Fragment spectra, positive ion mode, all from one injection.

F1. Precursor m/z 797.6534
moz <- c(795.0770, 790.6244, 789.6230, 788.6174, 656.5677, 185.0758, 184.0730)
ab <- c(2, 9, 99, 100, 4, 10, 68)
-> Level 4: C46H90N2O6P+. RT 7.3 min.

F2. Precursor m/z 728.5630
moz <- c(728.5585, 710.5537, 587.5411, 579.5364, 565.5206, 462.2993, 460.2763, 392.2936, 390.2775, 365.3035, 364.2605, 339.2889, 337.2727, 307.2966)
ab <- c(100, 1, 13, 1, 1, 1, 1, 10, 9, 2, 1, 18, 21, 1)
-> Lipid PE O-36:3 (C41H78NO7P, [M+H]+); chains and positions are not fixed. RT 7.3 min.

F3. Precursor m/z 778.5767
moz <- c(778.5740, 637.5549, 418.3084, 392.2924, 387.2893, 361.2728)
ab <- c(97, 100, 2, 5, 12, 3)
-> The ion is C45H81NO7P+. Likely class: Glycerophospholipids. RT 7.3 min.

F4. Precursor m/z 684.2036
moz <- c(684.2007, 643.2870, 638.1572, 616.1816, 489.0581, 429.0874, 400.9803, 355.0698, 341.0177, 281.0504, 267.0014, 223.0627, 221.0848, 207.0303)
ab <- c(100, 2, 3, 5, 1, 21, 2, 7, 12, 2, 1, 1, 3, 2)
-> Not annotated. RT 8.2 min.

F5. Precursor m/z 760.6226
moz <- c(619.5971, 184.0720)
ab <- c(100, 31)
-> The ion is C43H87NO7P+. Likely class: Glycerophospholipids. RT 8.3 min.

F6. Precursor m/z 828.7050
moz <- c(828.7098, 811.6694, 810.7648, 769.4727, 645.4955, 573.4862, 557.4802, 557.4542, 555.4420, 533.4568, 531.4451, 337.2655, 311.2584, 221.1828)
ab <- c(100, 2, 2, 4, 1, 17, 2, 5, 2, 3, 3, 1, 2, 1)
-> [M+NH4]+ of TG 49:5, C52H90O6 (rule-based lipid annotation). RT 9.7 min.

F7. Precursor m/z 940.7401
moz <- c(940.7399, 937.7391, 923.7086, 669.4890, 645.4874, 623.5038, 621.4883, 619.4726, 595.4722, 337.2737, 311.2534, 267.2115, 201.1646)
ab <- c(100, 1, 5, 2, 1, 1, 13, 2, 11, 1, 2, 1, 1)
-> [M+NH4]+ of TG 58:12, C61H94O6 (rule-based lipid annotation). RT 9.7 min.

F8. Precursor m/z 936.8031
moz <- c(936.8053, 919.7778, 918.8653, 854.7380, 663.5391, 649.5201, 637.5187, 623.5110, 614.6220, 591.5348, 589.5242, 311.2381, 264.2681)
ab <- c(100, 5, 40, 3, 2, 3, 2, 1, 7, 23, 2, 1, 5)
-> Level 3: TG 57:7 | C60H102O6 | [M+NH4]+. RT 10.5 min.

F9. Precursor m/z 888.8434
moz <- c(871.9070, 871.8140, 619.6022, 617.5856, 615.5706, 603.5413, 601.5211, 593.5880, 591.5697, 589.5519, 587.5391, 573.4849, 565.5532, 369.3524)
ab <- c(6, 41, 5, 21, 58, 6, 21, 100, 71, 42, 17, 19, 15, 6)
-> Tentative composition C57H110NO5+. RT 11.1 min.

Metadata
Organism: Mus musculus
Study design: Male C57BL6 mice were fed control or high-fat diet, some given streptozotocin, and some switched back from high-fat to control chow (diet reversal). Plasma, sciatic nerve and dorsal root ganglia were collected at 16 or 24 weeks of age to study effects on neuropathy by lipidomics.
Run details: time: 16 weeks of age; treatment: control diet; strain: C57BL/6; material: plasma
Title: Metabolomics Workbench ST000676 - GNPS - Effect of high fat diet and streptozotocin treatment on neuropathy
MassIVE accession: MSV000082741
